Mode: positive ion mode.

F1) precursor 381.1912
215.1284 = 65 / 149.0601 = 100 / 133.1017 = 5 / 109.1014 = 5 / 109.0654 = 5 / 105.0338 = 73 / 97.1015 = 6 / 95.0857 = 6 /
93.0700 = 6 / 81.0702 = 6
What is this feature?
Ion C20H29O7+, likely [M+H]+ of C20H28O7; structure open. Class: Benzene and substituted derivatives. Eluted at 320 s.
Possible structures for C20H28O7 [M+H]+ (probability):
O=C(O)CCCCCCCC(=O)OCCOCCOC(=O)c1ccccc1 (in silico), p=20%
other, p=80%
Fragment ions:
81.0702 C6H9+
93.0700 C7H9+
95.0857 C7H11+
97.1015 C7H13+
105.0338 C7H5O+
109.0654 C7H9O+
109.1014 C8H13+
133.1017 C10H13+
149.0601 C9H9O2+
215.1284 C11H19O4+ (loss of C9H10O3)

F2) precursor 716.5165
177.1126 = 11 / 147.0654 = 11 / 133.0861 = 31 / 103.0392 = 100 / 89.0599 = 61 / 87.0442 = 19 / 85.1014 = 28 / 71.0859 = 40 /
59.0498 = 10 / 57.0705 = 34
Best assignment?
Ion C35H74NO13+, likely [M+NH4]+ of C35H70O13; structure open. Eluted at 431 s.
Possible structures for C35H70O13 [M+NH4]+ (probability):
CCCCCCCCCCCCCOCCOCCOCCOCCOCCOCCOCCOCCOCCOCCOCC(=O)O, p=49%
other, p=51%
Fragment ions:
57.0705 C4H9+
59.0498 C3H7O+
71.0859 C5H11+
85.1014 C6H13+
87.0442 C4H7O2+
89.0599 C4H9O2+
103.0392 C4H7O3+
133.0861 C6H13O3+
147.0654 C6H11O4+
177.1126 C8H17O4+

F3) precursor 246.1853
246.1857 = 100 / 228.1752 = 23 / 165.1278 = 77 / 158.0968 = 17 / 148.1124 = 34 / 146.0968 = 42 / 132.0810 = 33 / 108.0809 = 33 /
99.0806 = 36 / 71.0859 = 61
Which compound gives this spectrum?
Ion formula C16H24NO+; adduct and structure open. Eluted at 386 s.
Fragment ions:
71.0859 C5H11+ (loss of C11H13NO)
99.0806 C6H11O+ (loss of C10H13N)
108.0809 C7H10N+ (loss of C9H14O)
132.0810 C9H10N+ (loss of C7H14O)
146.0968 C10H12N+ (loss of C6H12O)
148.1124 C10H14N+ (loss of C6H10O)
158.0968 C11H12N+ (loss of C5H12O)
165.1278 C11H17O+ (loss of C5H7N)
228.1752 C16H22N+ (loss of H2O)
246.1857 precursor

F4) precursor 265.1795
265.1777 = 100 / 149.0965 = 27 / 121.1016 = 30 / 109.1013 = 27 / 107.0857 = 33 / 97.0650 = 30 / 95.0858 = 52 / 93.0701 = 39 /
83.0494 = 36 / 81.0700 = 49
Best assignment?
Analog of FA 18:3;O; mass difference -30.0470, -C2H6. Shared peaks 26, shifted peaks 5. That gives C16H24O3 ([M+H]+). The link is tentative. Eluted at 294 s.
Fragment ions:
81.0700 C6H9+ (loss of C10H16O3)
83.0494 C5H7O+ (loss of C11H18O2)
93.0701 C7H9+ (loss of C9H16O3)
95.0858 C7H11+ (loss of C9H14O3)
97.0650 C6H9O+ (loss of C10H16O2)
107.0857 C8H11+ (loss of C8H14O3)
109.1013 C8H13+ (loss of C8H12O3)
121.1016 C9H13+ (loss of C7H12O3)
149.0965 C10H13O+ (loss of C6H12O2)
265.1777 precursor

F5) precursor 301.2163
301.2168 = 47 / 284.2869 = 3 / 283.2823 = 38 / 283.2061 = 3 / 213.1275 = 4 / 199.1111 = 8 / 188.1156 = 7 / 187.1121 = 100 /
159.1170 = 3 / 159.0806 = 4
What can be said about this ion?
Ion C20H29O2+, likely [M+H]+ of C20H28O2; structure open. Class: Prenol lipids. Eluted at 372 s.
Possible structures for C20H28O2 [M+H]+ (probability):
Spruceanol, C=Cc1c(C)c(O)cc2c1CCC1C2(C)CCC(O)C1(C)C, p=21%
CCc1c(C)ccc2c1C(=O)CC1C2(C)CCC(O)C1(C)C, p=13%
Sugikurojin A, CC(C)c1cc2c(cc1O)C1(C)CCCC(C)(CO)C1C=C2, p=4%
7-oxodehydroabietinol, CC(C)c1ccc2c(c1)C(=O)CC1C(C)(CO)CCCC21C, p=3%
other, p=59%
Fragment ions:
187.1121 C13H15O+ (loss of C7H14O)
301.2168 precursor

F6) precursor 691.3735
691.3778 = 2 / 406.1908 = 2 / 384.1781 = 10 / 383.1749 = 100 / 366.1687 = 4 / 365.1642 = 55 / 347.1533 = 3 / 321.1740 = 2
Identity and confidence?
No annotation. Eluted at 305 s.

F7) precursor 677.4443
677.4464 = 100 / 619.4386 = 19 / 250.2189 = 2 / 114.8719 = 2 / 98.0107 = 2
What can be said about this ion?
Ion C33H66NaO12+, likely [M+Na]+ of C33H66O12; structure open. Class: Carboxylic acids and derivatives. This ion alone may not settle the call. Eluted at 431 s.
Fragment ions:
619.4386 C31H64NaO10+ (loss of C2H2O2)
677.4464 precursor

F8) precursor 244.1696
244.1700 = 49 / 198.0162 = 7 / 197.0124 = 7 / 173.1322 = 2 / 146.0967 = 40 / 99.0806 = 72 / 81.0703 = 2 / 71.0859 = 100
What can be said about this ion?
Ion formula C16H22NO+; adduct and structure open. Class: Indoles and derivatives. Eluted at 382 s.
Fragment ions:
71.0859 C5H11+ (loss of C11H11NO)
99.0806 C6H11O+ (loss of C10H11N)
146.0967 C10H12N+ (loss of C6H10O)
244.1700 precursor

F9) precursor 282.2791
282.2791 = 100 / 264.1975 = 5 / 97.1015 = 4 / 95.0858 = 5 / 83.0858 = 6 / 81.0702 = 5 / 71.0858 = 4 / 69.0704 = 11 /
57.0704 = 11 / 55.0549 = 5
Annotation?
Ion formula C18H36NO+; adduct and structure open. Eluted at 370 s.
Fragment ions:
55.0549 C4H7+
57.0704 C4H9+
69.0704 C5H9+
71.0858 C5H11+
81.0702 C6H9+
83.0858 C6H11+ (loss of C12H25NO)
95.0858 C7H11+ (loss of C11H25NO)
97.1015 C7H13+ (loss of C11H23NO)
282.2791 precursor

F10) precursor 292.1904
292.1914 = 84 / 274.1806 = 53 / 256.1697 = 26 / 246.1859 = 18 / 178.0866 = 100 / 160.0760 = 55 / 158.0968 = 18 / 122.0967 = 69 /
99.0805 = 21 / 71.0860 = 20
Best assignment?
Ion C17H26NO3+, likely [M+H]+ of C17H25NO3; structure open. Eluted at 354 s.
Fragment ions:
71.0860 C5H11+
99.0805 C6H11O+ (loss of C11H15NO2)
122.0967 C8H12N+ (loss of C9H14O3)
158.0968 C11H12N+ (loss of C6H14O3)
160.0760 C10H10NO+ (loss of C7H16O2)
178.0866 C10H12NO2+ (loss of C7H14O)
246.1859 C16H24NO+ (loss of CH2O2)
256.1697 C17H22NO+ (loss of 2 H2O)
274.1806 C17H24NO2+ (loss of H2O)
292.1914 precursor

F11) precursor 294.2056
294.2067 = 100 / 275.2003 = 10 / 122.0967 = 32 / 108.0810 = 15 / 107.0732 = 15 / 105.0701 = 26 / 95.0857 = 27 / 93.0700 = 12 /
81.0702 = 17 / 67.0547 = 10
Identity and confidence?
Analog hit: FA 18:3;O2 | [M+H-H2O]+ | delta +0.9952 | +N -CH. (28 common, 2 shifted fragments) Ion formula C17H28NO3+. Treat the relationship as a lead only. Eluted at 307 s.
Fragment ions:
67.0547 C5H7+
81.0702 C6H9+
93.0700 C7H9+
95.0857 C7H11+ (loss of C10H17NO3)
105.0701 C8H9+ (loss of C9H19NO3)
108.0810 C7H10N+ (loss of C10H18O3)
122.0967 C8H12N+ (loss of C9H16O3)
294.2067 precursor

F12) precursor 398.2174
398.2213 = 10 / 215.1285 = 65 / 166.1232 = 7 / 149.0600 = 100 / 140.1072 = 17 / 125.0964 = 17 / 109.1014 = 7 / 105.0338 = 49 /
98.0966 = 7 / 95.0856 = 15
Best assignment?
Ion C20H32NO7+, likely [M+NH4]+ of C20H28O7; structure open. Class: Benzene and substituted derivatives. Eluted at 321 s.
Possible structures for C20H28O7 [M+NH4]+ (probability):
O=C(O)CCCCCCCC(=O)OCCOCCOC(=O)c1ccccc1 (in silico), p=20%
other, p=80%
Fragment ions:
95.0856 C7H11+
105.0338 C7H5O+
109.1014 C8H13+
125.0964 C8H13O+
149.0600 C9H9O2+
166.1232 C10H16NO+
215.1285 C11H19O4+ (loss of C9H13NO3)
398.2213 precursor

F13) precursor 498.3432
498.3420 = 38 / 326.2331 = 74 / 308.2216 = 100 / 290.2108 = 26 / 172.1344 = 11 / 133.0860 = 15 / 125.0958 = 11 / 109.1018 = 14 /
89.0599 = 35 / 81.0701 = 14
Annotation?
Ion formula C27H48NO7+; adduct and structure open. Eluted at 336 s.
Fragment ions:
81.0701 C6H9+
109.1018 C8H13+
125.0958 C8H13O+
172.1344 C9H18NO2+
290.2108 C18H28NO2+
308.2216 C18H30NO3+ (loss of C9H18O4)
326.2331 C18H32NO4+ (loss of C9H16O3)
498.3420 precursor

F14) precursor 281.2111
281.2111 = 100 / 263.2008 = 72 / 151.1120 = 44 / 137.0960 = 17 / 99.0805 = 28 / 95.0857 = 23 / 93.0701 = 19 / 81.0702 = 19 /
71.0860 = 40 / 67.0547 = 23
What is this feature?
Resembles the [M+H-H2O]+ spectrum of FA 18:3;O2 (m/z 293.2111); the precursor differs by -C. 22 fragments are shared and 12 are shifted. Ion formula C17H29O3+. The formula is firmer than the structure. Eluted at 340 s.
Fragment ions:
67.0547 C5H7+
71.0860 C5H11+
81.0702 C6H9+
93.0701 C7H9+ (loss of C10H20O3)
95.0857 C7H11+ (loss of C10H18O3)
99.0805 C6H11O+ (loss of C11H18O2)
137.0960 C9H13O+ (loss of C8H16O2)
151.1120 C10H15O+ (loss of C7H14O2)
263.2008 C17H27O2+ (loss of H2O)
281.2111 precursor

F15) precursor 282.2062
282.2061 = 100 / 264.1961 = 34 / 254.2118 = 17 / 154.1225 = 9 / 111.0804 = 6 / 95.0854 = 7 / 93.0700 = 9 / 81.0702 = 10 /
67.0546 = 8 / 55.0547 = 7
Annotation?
Ion formula C16H28NO3+; adduct and structure open. Eluted at 316 s.
Fragment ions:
55.0547 C4H7+
67.0546 C5H7+
81.0702 C6H9+
93.0700 C7H9+ (loss of C9H19NO3)
95.0854 C7H11+ (loss of C9H17NO3)
111.0804 C7H11O+ (loss of C9H17NO2)
154.1225 C9H16NO+ (loss of C7H12O2)
254.2118 C15H28NO2+ (loss of CO)
264.1961 C16H26NO2+ (loss of H2O)
282.2061 precursor

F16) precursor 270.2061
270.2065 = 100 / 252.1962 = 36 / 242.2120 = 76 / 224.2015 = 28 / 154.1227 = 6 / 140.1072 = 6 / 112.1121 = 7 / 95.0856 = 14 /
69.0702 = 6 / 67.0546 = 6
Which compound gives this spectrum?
Ion formula C15H28NO3+; adduct and structure open. Eluted at 302 s.
Fragment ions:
67.0546 C5H7+
69.0702 C5H9+
95.0856 C7H11+ (loss of C8H17NO3)
112.1121 C7H14N+ (loss of C8H14O3)
140.1072 C8H14NO+ (loss of C7H14O2)
154.1227 C9H16NO+ (loss of C6H12O2)
224.2015 C14H26NO+ (loss of CH2O2)
242.2120 C14H28NO2+ (loss of CO)
252.1962 C15H26NO2+ (loss of H2O)
270.2065 precursor

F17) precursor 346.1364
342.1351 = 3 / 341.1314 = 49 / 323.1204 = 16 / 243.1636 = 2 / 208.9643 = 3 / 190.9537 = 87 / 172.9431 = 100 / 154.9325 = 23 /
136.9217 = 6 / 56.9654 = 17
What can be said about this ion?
No annotation. Eluted at 344 s.

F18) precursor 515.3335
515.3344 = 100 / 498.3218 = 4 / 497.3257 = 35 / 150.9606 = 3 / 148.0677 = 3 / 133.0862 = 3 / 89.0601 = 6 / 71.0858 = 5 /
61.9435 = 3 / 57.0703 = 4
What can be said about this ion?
Ion C29H48NaO6+, likely [M+Na]+ of C29H48O6; structure open. Eluted at 379 s.
Fragment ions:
57.0703 C4H9+
71.0858 C5H11+
497.3257 C29H46NaO5+ (loss of H2O)
515.3344 precursor

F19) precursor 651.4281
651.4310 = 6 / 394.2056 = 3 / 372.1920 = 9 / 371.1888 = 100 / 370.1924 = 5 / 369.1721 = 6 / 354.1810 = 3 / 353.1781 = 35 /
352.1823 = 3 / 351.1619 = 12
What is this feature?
Unassigned. Eluted at 432 s.

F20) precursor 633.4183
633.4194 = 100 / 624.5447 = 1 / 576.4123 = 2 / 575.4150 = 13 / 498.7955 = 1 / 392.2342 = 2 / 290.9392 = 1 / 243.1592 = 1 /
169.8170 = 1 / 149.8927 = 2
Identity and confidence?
Ion C31H62NaO11+, likely [M+Na]+ of C31H62O11; structure open. This ion alone may not settle the call. Eluted at 433 s.
Fragment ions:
243.1592 C13H23O4+
633.4194 precursor

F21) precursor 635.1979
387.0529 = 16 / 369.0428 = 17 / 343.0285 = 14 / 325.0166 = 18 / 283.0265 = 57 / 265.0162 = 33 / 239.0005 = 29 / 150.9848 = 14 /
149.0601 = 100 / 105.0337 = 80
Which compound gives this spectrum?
Not annotated. Eluted at 348 s.

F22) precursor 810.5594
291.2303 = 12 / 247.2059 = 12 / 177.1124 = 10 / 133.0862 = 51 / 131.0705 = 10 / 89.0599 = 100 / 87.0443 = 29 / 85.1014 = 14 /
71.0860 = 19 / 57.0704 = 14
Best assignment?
Ion C41H80NO14+, likely [M+NH4]+ of C41H76O14; structure open. Class: Phenol ethers. Eluted at 407 s.
Possible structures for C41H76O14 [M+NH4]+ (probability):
CCCCCCCCCc1ccc(OCCOCCOCCOCCOCCOCCOCCOCCOCCOCCOCCOCCOCCO)cc1, p=46%
CCCCCCC(C)(C)c1ccc(OCCOCCOCCOCCOCCOCCOCCOCCOCCOCCOCCOCCOCCO)cc1, p=7%
CCC(C)CCC(CC)c1ccc(OCCOCCOCCOCCOCCOCCOCCOCCOCCOCCOCCOCCOCCO)cc1, p=5%
CCCCCC(C)(CC)c1ccc(OCCOCCOCCOCCOCCOCCOCCOCCOCCOCCOCCOCCOCCO)cc1, p=4%
other, p=38%
Fragment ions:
57.0704 C4H9+
71.0860 C5H11+
85.1014 C6H13+
87.0443 C4H7O2+
89.0599 C4H9O2+
131.0705 C6H11O3+
133.0862 C6H13O3+
177.1124 C8H17O4+
247.2059 C17H27O+

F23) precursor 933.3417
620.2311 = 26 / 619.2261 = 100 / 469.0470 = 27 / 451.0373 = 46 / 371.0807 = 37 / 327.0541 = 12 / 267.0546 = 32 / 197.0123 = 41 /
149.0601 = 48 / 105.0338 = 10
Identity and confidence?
No confident match or formula. Eluted at 349 s.

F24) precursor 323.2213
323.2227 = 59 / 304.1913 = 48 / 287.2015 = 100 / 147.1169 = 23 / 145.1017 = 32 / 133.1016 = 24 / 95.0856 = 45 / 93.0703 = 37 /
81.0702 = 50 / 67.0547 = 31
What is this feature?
Ion formula C19H31O4+; adduct and structure open. Eluted at 322 s.
Fragment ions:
67.0547 C5H7+
81.0702 C6H9+
93.0703 C7H9+
95.0856 C7H11+
133.1016 C10H13+ (loss of C9H18O4)
145.1017 C11H13+ (loss of C8H18O4)
147.1169 C11H15+ (loss of C8H16O4)
287.2015 C19H27O2+ (loss of 2 H2O)
323.2227 precursor

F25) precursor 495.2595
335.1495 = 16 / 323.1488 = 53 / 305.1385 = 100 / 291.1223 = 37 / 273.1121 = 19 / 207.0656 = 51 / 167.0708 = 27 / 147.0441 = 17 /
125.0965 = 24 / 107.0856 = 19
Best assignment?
Ion formula probably C26H39O9+. Eluted at 297 s.
Fragment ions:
107.0856 C8H11+
125.0965 C8H13O+
147.0441 C9H7O2+
167.0708 C9H11O3+
207.0656 C11H11O4+
273.1121 C16H17O4+
291.1223 C16H19O5+
305.1385 C17H21O5+ (loss of C9H18O4)
323.1488 C17H23O6+ (loss of C9H16O3)
335.1495 C18H23O6+ (loss of C8H16O3)

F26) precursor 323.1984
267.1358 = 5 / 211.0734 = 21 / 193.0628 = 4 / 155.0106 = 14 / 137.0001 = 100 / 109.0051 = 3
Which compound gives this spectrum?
Ion C20H28NaO2+, likely [M+Na]+ of C20H28O2; structure open. This ion alone may not settle the call. Eluted at 373 s.
Fragment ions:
211.0734 C12H12NaO2+ (loss of C8H16)
267.1358 C16H20NaO2+ (loss of C4H8)

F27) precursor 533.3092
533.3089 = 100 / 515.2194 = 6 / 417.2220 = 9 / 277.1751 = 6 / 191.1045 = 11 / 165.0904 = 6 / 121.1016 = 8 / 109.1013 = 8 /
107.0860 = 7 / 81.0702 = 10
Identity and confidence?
Ion formula C28H46NaO8+; adduct and structure open. This ion alone may not settle the call. Eluted at 318 s.
Fragment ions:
81.0702 C6H9+
107.0860 C8H11+
109.1013 C8H13+
121.1016 C9H13+
165.0904 C10H13O2+
191.1045 C10H16NaO2+
533.3089 precursor

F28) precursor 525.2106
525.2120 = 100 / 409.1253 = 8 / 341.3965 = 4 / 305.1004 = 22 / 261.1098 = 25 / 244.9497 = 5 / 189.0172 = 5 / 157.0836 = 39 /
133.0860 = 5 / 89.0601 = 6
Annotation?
Ion C27H34NaO9+, likely [M+Na]+ of C27H34O9; structure open. Class: Benzene and substituted derivatives. Eluted at 361 s.
Fragment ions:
89.0601 C4H9O2+
133.0860 C6H13O3+
157.0836 C6H14NaO3+
189.0172 C8H6NaO4+
261.1098 C13H18NaO4+
305.1004 C14H18NaO6+
409.1253 C21H22NaO7+ (loss of C6H12O2)
525.2120 precursor

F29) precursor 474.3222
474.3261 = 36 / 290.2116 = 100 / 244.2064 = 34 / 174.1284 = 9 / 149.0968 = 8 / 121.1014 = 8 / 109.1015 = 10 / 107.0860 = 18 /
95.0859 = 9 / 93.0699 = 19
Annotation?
Ion formula C28H44NO5+; adduct and structure open. Eluted at 316 s.
Fragment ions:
93.0699 C7H9+
95.0859 C7H11+
107.0860 C8H11+
109.1015 C8H13+
121.1014 C9H13+
149.0968 C10H13O+
174.1284 C12H16N+
244.2064 C17H26N+
290.2116 C18H28NO2+ (loss of C10H16O3)
474.3261 precursor

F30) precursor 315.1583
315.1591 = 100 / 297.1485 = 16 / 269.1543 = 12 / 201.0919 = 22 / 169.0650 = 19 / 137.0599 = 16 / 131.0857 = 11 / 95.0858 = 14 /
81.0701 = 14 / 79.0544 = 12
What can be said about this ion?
Ion formula C19H23O4+; adduct and structure open. Eluted at 291 s.
Fragment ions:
79.0544 C6H7+
81.0701 C6H9+
95.0858 C7H11+
131.0857 C10H11+ (loss of C9H12O4)
137.0599 C8H9O2+ (loss of C11H14O2)
169.0650 C12H9O+ (loss of C7H14O3)
201.0919 C13H13O2+ (loss of C6H10O2)
269.1543 C18H21O2+ (loss of CH2O2)
297.1485 C19H21O3+ (loss of H2O)
315.1591 precursor

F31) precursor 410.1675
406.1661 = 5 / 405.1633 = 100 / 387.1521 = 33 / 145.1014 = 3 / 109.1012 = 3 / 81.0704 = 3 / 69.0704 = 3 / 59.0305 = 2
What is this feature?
No confident match or formula. Eluted at 366 s.

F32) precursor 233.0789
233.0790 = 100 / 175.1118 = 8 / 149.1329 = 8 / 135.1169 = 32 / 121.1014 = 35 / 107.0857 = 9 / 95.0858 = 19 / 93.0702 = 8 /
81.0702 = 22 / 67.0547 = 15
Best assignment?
Ion C11H14NaO4+, likely [M+Na]+ of C11H14O4; structure open. Eluted at 344 s.
Fragment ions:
67.0547 C5H7+ (loss of C6H7NaO4)
81.0702 C6H9+ (loss of C5H5NaO4)
93.0702 C7H9+ (loss of C4H5NaO4)
95.0858 C7H11+ (loss of C4H3NaO4)
107.0857 C8H11+ (loss of C3H3NaO4)
121.1014 C9H13+ (loss of C2HNaO4)
233.0790 precursor

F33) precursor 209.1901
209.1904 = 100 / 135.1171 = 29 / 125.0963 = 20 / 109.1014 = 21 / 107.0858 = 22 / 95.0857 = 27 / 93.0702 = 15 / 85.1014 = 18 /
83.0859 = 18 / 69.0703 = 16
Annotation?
Ion formula C14H25O+; adduct and structure open. Eluted at 322 s.
Fragment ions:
69.0703 C5H9+ (loss of C9H16O)
83.0859 C6H11+ (loss of C8H14O)
85.1014 C6H13+ (loss of C8H12O)
93.0702 C7H9+ (loss of C7H16O)
95.0857 C7H11+ (loss of C7H14O)
107.0858 C8H11+ (loss of C6H14O)
109.1014 C8H13+ (loss of C6H12O)
125.0963 C8H13O+ (loss of C6H12)
135.1171 C10H15+ (loss of C4H10O)
209.1904 precursor

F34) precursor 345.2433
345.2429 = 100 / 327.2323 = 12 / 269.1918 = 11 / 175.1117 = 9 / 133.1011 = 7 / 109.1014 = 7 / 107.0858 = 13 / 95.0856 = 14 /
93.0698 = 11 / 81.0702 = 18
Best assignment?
Ion formula C22H33O3+; adduct and structure open. Class: Steroids and steroid derivatives. Eluted at 315 s.
Possible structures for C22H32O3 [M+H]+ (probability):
CC(C=O)C1CCC2C3C(=O)C=C4CC(O)CCC4(C)C3CCC12C (in silico), p=8%
CC(C=O)C1CCC2C3=CC=C4CC(O)(O)CCC4(C)C3CCC21C, p=3%
CC(C=O)C1CCC2C3=CC=C4CCCC(O)(O)C4(C)C3CCC21C, p=3%
other, p=86%
Fragment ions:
81.0702 C6H9+
93.0698 C7H9+
95.0856 C7H11+
107.0858 C8H11+
109.1014 C8H13+
133.1011 C10H13+
175.1117 C12H15O+ (loss of C10H18O2)
327.2323 C22H31O2+ (loss of H2O)
345.2429 precursor

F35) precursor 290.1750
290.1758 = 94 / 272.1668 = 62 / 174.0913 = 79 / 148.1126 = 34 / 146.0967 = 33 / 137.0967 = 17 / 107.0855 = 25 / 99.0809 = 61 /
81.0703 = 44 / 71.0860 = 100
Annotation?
Ion formula C17H24NO3+; adduct and structure open. Eluted at 333 s.
Fragment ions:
71.0860 C5H11+
81.0703 C6H9+
99.0809 C6H11O+ (loss of C11H13NO2)
107.0855 C8H11+ (loss of C9H13NO3)
137.0967 C9H13O+ (loss of C8H11NO2)
146.0967 C10H12N+ (loss of C7H12O3)
148.1126 C10H14N+ (loss of C7H10O3)
174.0913 C11H12NO+ (loss of C6H12O2)
290.1758 precursor

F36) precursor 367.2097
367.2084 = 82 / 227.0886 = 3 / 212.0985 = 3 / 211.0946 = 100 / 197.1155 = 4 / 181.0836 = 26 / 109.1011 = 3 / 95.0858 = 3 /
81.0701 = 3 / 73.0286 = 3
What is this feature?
Ion C18H32NaO6+, likely [M+Na]+ of C18H32O6; structure open. Eluted at 360 s.
Fragment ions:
181.0836 C8H14NaO3+ (loss of C10H18O3)
211.0946 C9H16NaO4+ (loss of C9H16O2)
367.2084 precursor

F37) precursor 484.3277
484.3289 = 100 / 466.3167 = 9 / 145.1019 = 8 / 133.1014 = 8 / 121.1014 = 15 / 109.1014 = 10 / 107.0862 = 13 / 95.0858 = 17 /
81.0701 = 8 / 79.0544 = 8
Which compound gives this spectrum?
Ion formula probably C26H46NO7+. Eluted at 310 s.
Fragment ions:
79.0544 C6H7+
81.0701 C6H9+
95.0858 C7H11+
107.0862 C8H11+
109.1014 C8H13+
121.1014 C9H13+
133.1014 C10H13+
145.1019 C11H13+
466.3167 C26H44NO6+ (loss of H2O)
484.3289 precursor

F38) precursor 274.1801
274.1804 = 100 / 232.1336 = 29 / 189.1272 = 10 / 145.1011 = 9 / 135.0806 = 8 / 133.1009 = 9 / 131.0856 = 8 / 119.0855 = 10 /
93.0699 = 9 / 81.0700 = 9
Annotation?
Ion formula C17H24NO2+; adduct and structure open. Eluted at 291 s.
Fragment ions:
81.0700 C6H9+ (loss of C11H15NO2)
93.0699 C7H9+ (loss of C10H15NO2)
119.0855 C9H11+ (loss of C8H13NO2)
131.0856 C10H11+ (loss of C7H13NO2)
133.1009 C10H13+ (loss of C7H11NO2)
135.0806 C9H11O+ (loss of C8H13NO)
145.1011 C11H13+ (loss of C6H11NO2)
189.1272 C13H17O+ (loss of C4H7NO)
232.1336 C14H18NO2+ (loss of C3H6)
274.1804 precursor

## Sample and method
Source: Homo sapiens
Acquired on: Q Exactive
Sample: swab type: S3; material: feces; extract: 100% water; method: C18 RP-UHPLC Q Exactive positive
Project: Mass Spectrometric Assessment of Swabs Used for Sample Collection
